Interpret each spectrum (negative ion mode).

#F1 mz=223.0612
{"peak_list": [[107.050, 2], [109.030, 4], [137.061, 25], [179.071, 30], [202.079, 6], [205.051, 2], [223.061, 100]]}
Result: Level 3: related to the [M-H]- ion of 4-(2-methyl-6-oxopyran-3-yl)butanoic acid, Cc1oc(=O)ccc1CCCC(=O)O, with +CO (+27.9949 Da). That gives C11H12O5 ([M-H]-). Treat the relationship as a lead only.
Peaks: m/z 223.061 C11H11O5- precursor | m/z 205.051 C11H9O4- loss of H2O | m/z 179.071 C10H11O3- loss of CO2 | m/z 137.061 C8H9O2- loss of C3H2O3 | m/z 109.030 C6H5O2- | m/z 107.050 C7H7O-

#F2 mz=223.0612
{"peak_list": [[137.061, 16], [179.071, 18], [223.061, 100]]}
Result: Ion formula C11H11O5-; adduct and structure open. Estimated probability 1.00.
Peaks: m/z 223.061 C11H11O5- precursor | m/z 179.071 C10H11O3- loss of CO2 | m/z 137.061 C8H9O2- loss of C3H2O3

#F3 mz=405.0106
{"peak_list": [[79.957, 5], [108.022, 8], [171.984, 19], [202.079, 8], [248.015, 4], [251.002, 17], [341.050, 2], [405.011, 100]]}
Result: Ion C18H13O7S2-, likely [M-H]- of C18H14O7S2; structure open. Class: Benzene and substituted derivatives. Estimated probability 0.98.
Peaks: m/z 405.011 C18H13O7S2- precursor | m/z 341.050 C18H13O5S- loss of O2S | m/z 251.002 C11H7O5S- | m/z 248.015 C12H8O4S-• | m/z 171.984 C6H4O4S-• | m/z 108.022 C6H4O2-•
Possible structures for C18H14O7S2 [M-H]- (probability): 2,4-bis[(4-hydroxyphenyl)sulfonyl]phenol, O=S(=O)(c1ccc(O)cc1)c1ccc(O)c(S(=O)(=O)c2ccc(O)cc2)c1, p=18% | O=S(=O)(O)c1ccc(Oc2ccc(S(=O)(=O)c3ccc(O)cc3)cc2)cc1 (in silico), p=14% | O=S(=O)(Oc1ccc(S(=O)(=O)c2ccc(O)cc2)cc1)c1ccc(O)cc1, p=7% | something else, p=61%

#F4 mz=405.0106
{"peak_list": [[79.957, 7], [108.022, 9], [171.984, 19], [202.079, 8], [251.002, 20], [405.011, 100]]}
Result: Ion C18H13O7S2-, likely [M-H]- of C18H14O7S2; structure open. Class: Benzene and substituted derivatives. Estimated probability 0.98.
Peaks: m/z 405.011 C18H13O7S2- precursor | m/z 251.002 C11H7O5S- | m/z 171.984 C6H4O4S-• | m/z 108.022 C6H4O2-•
Possible structures for C18H14O7S2 [M-H]- (probability): 2,4-bis[(4-hydroxyphenyl)sulfonyl]phenol, O=S(=O)(c1ccc(O)cc1)c1ccc(O)c(S(=O)(=O)c2ccc(O)cc2)c1, p=18% | O=S(=O)(O)c1ccc(Oc2ccc(S(=O)(=O)c3ccc(O)cc3)cc2)cc1 (in silico), p=14% | O=S(=O)(Oc1ccc(S(=O)(=O)c2ccc(O)cc2)cc1)c1ccc(O)cc1, p=7% | something else, p=61%

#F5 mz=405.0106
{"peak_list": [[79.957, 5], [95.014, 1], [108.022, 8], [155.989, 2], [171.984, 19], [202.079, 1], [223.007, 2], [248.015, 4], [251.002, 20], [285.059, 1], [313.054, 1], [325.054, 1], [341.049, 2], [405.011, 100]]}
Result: Ion C18H13O7S2-, likely [M-H]- of C18H14O7S2; structure open. Class: Benzene and substituted derivatives. Estimated probability 0.96.
Peaks: m/z 405.011 C18H13O7S2- precursor | m/z 341.049 C18H13O5S- loss of O2S | m/z 325.054 C18H13O4S- loss of SO3 | m/z 313.054 C17H13O4S- loss of CO3S | m/z 285.059 C16H13O3S- | m/z 251.002 C11H7O5S- | m/z 248.015 C12H8O4S-• | m/z 223.007 C10H7O4S- | m/z 171.984 C6H4O4S-• | m/z 108.022 C6H4O2-• | m/z 95.014 C5H3O2-
Possible structures for C18H14O7S2 [M-H]- (probability): 2,4-bis[(4-hydroxyphenyl)sulfonyl]phenol, O=S(=O)(c1ccc(O)cc1)c1ccc(O)c(S(=O)(=O)c2ccc(O)cc2)c1, p=18% | O=S(=O)(O)c1ccc(Oc2ccc(S(=O)(=O)c3ccc(O)cc3)cc2)cc1 (in silico), p=14% | O=S(=O)(Oc1ccc(S(=O)(=O)c2ccc(O)cc2)cc1)c1ccc(O)cc1, p=7% | something else, p=61%

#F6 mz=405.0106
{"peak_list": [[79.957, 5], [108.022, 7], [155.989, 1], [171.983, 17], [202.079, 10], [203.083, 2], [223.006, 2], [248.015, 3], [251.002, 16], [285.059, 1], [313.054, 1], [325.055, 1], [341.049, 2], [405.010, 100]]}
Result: Ion C18H13O7S2-, likely [M-H]- of C18H14O7S2; structure open. Class: Benzene and substituted derivatives. Estimated probability 0.97.
Peaks: m/z 405.010 C18H13O7S2- precursor | m/z 341.049 C18H13O5S- loss of O2S | m/z 325.055 C18H13O4S- loss of SO3 | m/z 313.054 C17H13O4S- loss of CO3S | m/z 285.059 C16H13O3S- | m/z 251.002 C11H7O5S- | m/z 248.015 C12H8O4S-• | m/z 171.983 C6H4O4S-• | m/z 108.022 C6H4O2-•
Possible structures for C18H14O7S2 [M-H]- (probability): 2,4-bis[(4-hydroxyphenyl)sulfonyl]phenol, O=S(=O)(c1ccc(O)cc1)c1ccc(O)c(S(=O)(=O)c2ccc(O)cc2)c1, p=18% | O=S(=O)(O)c1ccc(Oc2ccc(S(=O)(=O)c3ccc(O)cc3)cc2)cc1 (in silico), p=14% | O=S(=O)(Oc1ccc(S(=O)(=O)c2ccc(O)cc2)cc1)c1ccc(O)cc1, p=7% | something else, p=61%

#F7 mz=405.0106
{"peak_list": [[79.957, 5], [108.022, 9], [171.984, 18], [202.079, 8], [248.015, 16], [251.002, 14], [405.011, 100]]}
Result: Ion C18H13O7S2-, likely [M-H]- of C18H14O7S2; structure open. Class: Benzene and substituted derivatives. Estimated probability 0.98.
Peaks: m/z 405.011 C18H13O7S2- precursor | m/z 251.002 C11H7O5S- | m/z 248.015 C12H8O4S-• | m/z 171.984 C6H4O4S-• | m/z 108.022 C6H4O2-•
Possible structures for C18H14O7S2 [M-H]- (probability): 2,4-bis[(4-hydroxyphenyl)sulfonyl]phenol, O=S(=O)(c1ccc(O)cc1)c1ccc(O)c(S(=O)(=O)c2ccc(O)cc2)c1, p=18% | O=S(=O)(O)c1ccc(Oc2ccc(S(=O)(=O)c3ccc(O)cc3)cc2)cc1 (in silico), p=14% | O=S(=O)(Oc1ccc(S(=O)(=O)c2ccc(O)cc2)cc1)c1ccc(O)cc1, p=7% | something else, p=61%

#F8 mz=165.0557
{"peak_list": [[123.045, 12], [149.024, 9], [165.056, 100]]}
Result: Ion formula C9H9O3-; adduct and structure open. Estimated probability 1.00.
Peaks: m/z 165.056 C9H9O3- precursor | m/z 149.024 C8H5O3- loss of CH4 | m/z 123.045 C7H7O2- loss of C2H2O

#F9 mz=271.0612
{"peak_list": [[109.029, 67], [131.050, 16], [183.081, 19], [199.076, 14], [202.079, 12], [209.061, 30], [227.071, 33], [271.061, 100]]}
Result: Ion formula C15H11O5-; adduct and structure open. Estimated probability 1.00.
Peaks: m/z 271.061 C15H11O5- precursor | m/z 227.071 C14H11O3- loss of CO2 | m/z 209.061 C14H9O2- loss of CH2O3 | m/z 199.076 C13H11O2- loss of C2O3 | m/z 183.081 C13H11O- loss of C2O4 | m/z 131.050 C9H7O- | m/z 109.029 C6H5O2-

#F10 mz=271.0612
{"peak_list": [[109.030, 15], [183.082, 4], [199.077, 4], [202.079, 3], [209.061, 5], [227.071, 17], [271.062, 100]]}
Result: Ion formula C15H11O5-; adduct and structure open. Estimated probability 1.00.
Peaks: m/z 271.062 C15H11O5- precursor | m/z 227.071 C14H11O3- loss of CO2 | m/z 209.061 C14H9O2- loss of CH2O3 | m/z 199.077 C13H11O2- loss of C2O3 | m/z 183.082 C13H11O- loss of C2O4 | m/z 109.030 C6H5O2-

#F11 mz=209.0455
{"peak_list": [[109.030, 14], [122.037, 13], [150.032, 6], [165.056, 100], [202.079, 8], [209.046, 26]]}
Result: Ion C10H9O5-, likely [M-H]- of C10H10O5; structure open. Estimated probability 1.00.
Peaks: m/z 209.046 C10H9O5- precursor | m/z 165.056 C9H9O3- loss of CO2 | m/z 122.037 C7H6O2-• | m/z 109.030 C6H5O2-

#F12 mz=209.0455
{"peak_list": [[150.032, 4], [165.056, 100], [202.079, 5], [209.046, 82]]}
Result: Ion C10H9O5-, likely [M-H]- of C10H10O5; structure open. Estimated probability 1.00.
Peaks: m/z 209.046 C10H9O5- precursor | m/z 165.056 C9H9O3- loss of CO2

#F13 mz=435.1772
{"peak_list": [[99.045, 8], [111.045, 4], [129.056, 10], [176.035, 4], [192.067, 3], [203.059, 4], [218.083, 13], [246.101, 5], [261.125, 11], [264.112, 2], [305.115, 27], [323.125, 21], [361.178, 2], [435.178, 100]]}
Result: Ion formula C21H27N2O8-; adduct and structure open. Estimated probability 0.97.
Peaks: m/z 435.178 C21H27N2O8- precursor | m/z 361.178 C19H25N2O5- loss of C2H2O3 | m/z 323.125 C15H19N2O6- | m/z 305.115 C15H17N2O5- | m/z 261.125 C14H17N2O3- | m/z 246.101 C13H14N2O3-• | m/z 218.083 C12H12NO3- | m/z 203.059 C11H9NO3-• | m/z 192.067 C10H10NO3- | m/z 176.035 C9H6NO3- | m/z 129.056 C6H9O3- | m/z 111.045 C6H7O2- | m/z 99.045 C5H7O2-

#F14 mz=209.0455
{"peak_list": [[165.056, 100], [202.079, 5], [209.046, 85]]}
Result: Ion C10H9O5-, likely [M-H]- of C10H10O5; structure open. Estimated probability 1.00.
Peaks: m/z 209.046 C10H9O5- precursor | m/z 165.056 C9H9O3- loss of CO2

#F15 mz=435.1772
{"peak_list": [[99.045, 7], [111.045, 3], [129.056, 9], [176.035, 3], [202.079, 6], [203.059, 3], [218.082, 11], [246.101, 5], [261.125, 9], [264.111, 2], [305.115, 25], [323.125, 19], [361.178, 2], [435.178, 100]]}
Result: Ion formula C21H27N2O8-; adduct and structure open. Estimated probability 0.97.
Peaks: m/z 435.178 C21H27N2O8- precursor | m/z 361.178 C19H25N2O5- loss of C2H2O3 | m/z 323.125 C15H19N2O6- | m/z 305.115 C15H17N2O5- | m/z 261.125 C14H17N2O3- | m/z 246.101 C13H14N2O3-• | m/z 218.082 C12H12NO3- | m/z 203.059 C11H9NO3-• | m/z 176.035 C9H6NO3- | m/z 129.056 C6H9O3- | m/z 111.045 C6H7O2- | m/z 99.045 C5H7O2-

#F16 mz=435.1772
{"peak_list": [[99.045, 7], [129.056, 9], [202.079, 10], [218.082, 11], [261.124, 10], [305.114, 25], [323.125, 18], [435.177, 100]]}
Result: Ion formula C21H27N2O8-; adduct and structure open. Estimated probability 0.97.
Peaks: m/z 435.177 C21H27N2O8- precursor | m/z 323.125 C15H19N2O6- | m/z 305.114 C15H17N2O5- | m/z 261.124 C14H17N2O3- | m/z 218.082 C12H12NO3- | m/z 129.056 C6H9O3- | m/z 99.045 C5H7O2-

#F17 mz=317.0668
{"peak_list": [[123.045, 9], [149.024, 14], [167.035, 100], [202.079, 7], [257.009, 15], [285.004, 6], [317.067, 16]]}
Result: Cc1cc(O)cc(O)c1C(=O)Oc1cc(O)cc(C)c1C(=O)O or a close isomer (C16H14O7, [M-H]-). Class: Depsides and depsidones. Estimated probability 0.94.
Peaks: m/z 317.067 C16H13O7- precursor | m/z 167.035 C8H7O4- | m/z 149.024 C8H5O3- | m/z 123.045 C7H7O2-
Possible structures for C16H14O7 [M-H]- (probability): Lecanoric Acid, Cc1cc(OC(=O)c2c(C)cc(O)cc2O)cc(O)c1C(=O)O, p=30% | Cc1cc(O)cc(O)c1C(=O)Oc1cc(O)cc(C)c1C(=O)O, p=8% | something else, p=62%

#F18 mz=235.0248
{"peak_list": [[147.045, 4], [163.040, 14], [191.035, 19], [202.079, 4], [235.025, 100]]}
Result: Ion C11H7O6-, likely [M-H]- of C11H8O6; structure open. Estimated probability 0.99.
Peaks: m/z 235.025 C11H7O6- precursor | m/z 191.035 C10H7O4- loss of CO2 | m/z 163.040 C9H7O3- loss of C2O3 | m/z 147.045 C9H7O2- loss of C2O4

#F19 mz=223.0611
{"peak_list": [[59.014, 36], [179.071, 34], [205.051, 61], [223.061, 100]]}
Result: Ion formula C11H11O5-; adduct and structure open. Estimated probability 1.00.
Peaks: m/z 223.061 C11H11O5- precursor | m/z 205.051 C11H9O4- loss of H2O | m/z 179.071 C10H11O3- loss of CO2 | m/z 59.014 C2H3O2-

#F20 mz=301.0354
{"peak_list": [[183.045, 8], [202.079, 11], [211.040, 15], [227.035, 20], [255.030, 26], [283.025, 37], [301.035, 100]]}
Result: Ion formula C15H9O7-; adduct and structure open. Estimated probability 1.00.
Peaks: m/z 301.035 C15H9O7- precursor | m/z 227.035 C13H7O4- loss of C2H2O3 | m/z 211.040 C13H7O3- loss of C2H2O4 | m/z 183.045 C12H7O2-

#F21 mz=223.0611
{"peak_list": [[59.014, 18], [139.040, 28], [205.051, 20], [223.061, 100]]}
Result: Ion formula C11H11O5-; adduct and structure open. Estimated probability 1.00.
Peaks: m/z 223.061 C11H11O5- precursor | m/z 205.051 C11H9O4- loss of H2O | m/z 139.040 C7H7O3- loss of C4H4O2 | m/z 59.014 C2H3O2-

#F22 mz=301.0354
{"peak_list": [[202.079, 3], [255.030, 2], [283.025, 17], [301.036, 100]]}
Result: Ion formula C15H9O7-; adduct and structure open. Estimated probability 0.99.

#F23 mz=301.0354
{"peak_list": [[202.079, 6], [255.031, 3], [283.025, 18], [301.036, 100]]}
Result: Ion formula C15H9O7-; adduct and structure open. Estimated probability 0.99.

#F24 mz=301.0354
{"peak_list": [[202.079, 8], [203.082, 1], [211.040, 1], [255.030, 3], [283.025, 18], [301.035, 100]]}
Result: Ion formula C15H9O7-; adduct and structure open. Estimated probability 0.99.
Peaks: m/z 301.035 C15H9O7- precursor | m/z 211.040 C13H7O3- loss of C2H2O4

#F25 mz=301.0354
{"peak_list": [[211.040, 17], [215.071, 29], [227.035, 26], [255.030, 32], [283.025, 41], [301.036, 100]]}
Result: Ion formula C15H9O7-; adduct and structure open. Estimated probability 1.00.
Peaks: m/z 301.036 C15H9O7- precursor | m/z 227.035 C13H7O4- loss of C2H2O3 | m/z 211.040 C13H7O3- loss of C2H2O4

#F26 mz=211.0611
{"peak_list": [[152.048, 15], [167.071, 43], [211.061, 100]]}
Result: Ion formula C10H11O5-; adduct and structure open. Estimated probability 1.00.
Peaks: m/z 211.061 C10H11O5- precursor | m/z 167.071 C9H11O3- loss of CO2 | m/z 152.048 C8H8O3-•

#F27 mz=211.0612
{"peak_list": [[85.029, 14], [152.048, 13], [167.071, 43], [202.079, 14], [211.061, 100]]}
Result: Ion formula C10H11O5-; adduct and structure open. Estimated probability 1.00.
Peaks: m/z 211.061 C10H11O5- precursor | m/z 167.071 C9H11O3- loss of CO2 | m/z 152.048 C8H8O3-• | m/z 85.029 C4H5O2-

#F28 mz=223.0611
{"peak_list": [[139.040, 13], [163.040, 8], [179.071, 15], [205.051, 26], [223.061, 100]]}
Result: Ion formula C11H11O5-; adduct and structure open. Estimated probability 1.00.
Peaks: m/z 223.061 C11H11O5- precursor | m/z 205.051 C11H9O4- loss of H2O | m/z 179.071 C10H11O3- loss of CO2 | m/z 163.040 C9H7O3- loss of C2H4O2 | m/z 139.040 C7H7O3- loss of C4H4O2

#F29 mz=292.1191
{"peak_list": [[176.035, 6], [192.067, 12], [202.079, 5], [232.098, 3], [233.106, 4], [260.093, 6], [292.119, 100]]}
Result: Ion formula C15H18NO5-; adduct and structure open. Estimated probability 1.00.
Peaks: m/z 292.119 C15H18NO5- precursor | m/z 260.093 C14H14NO4- loss of CH4O | m/z 233.106 C13H15NO3-• | m/z 232.098 C13H14NO3- loss of C2H4O2 | m/z 192.067 C10H10NO3- | m/z 176.035 C9H6NO3-

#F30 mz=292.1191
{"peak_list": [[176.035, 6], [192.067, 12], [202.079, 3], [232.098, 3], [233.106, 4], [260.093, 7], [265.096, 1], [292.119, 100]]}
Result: Ion formula C15H18NO5-; adduct and structure open. Estimated probability 1.00.
Peaks: m/z 292.119 C15H18NO5- precursor | m/z 265.096 C13H15NO5-• | m/z 260.093 C14H14NO4- loss of CH4O | m/z 233.106 C13H15NO3-• | m/z 232.098 C13H14NO3- loss of C2H4O2 | m/z 192.067 C10H10NO3- | m/z 176.035 C9H6NO3-

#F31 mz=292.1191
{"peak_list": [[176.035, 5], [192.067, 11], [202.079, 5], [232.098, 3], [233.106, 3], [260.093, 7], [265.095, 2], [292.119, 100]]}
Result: Ion formula C15H18NO5-; adduct and structure open. Estimated probability 1.00.
Peaks: m/z 292.119 C15H18NO5- precursor | m/z 265.095 C13H15NO5-• | m/z 260.093 C14H14NO4- loss of CH4O | m/z 233.106 C13H15NO3-• | m/z 232.098 C13H14NO3- loss of C2H4O2 | m/z 192.067 C10H10NO3- | m/z 176.035 C9H6NO3-

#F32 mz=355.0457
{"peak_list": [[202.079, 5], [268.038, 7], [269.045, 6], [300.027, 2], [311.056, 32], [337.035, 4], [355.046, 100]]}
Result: Ion C18H11O8-, likely [M-H]- of C18H12O8; structure open. Estimated probability 0.99.
Peaks: m/z 355.046 C18H11O8- precursor | m/z 311.056 C17H11O6- loss of CO2 | m/z 269.045 C15H9O5- loss of C3H2O3 | m/z 268.038 C15H8O5-•

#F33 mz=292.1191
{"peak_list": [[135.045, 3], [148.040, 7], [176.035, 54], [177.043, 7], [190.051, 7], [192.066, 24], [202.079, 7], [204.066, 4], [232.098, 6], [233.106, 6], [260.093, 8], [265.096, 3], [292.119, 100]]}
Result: Ion formula C15H18NO5-; adduct and structure open. Estimated probability 1.00.
Peaks: m/z 292.119 C15H18NO5- precursor | m/z 260.093 C14H14NO4- loss of CH4O | m/z 233.106 C13H15NO3-• | m/z 232.098 C13H14NO3- loss of C2H4O2 | m/z 204.066 C11H10NO3- loss of C4H8O2 | m/z 192.066 C10H10NO3- | m/z 190.051 C10H8NO3- | m/z 177.043 C9H7NO3-• | m/z 176.035 C9H6NO3- | m/z 148.040 C8H6NO2- | m/z 135.045 C8H7O2-
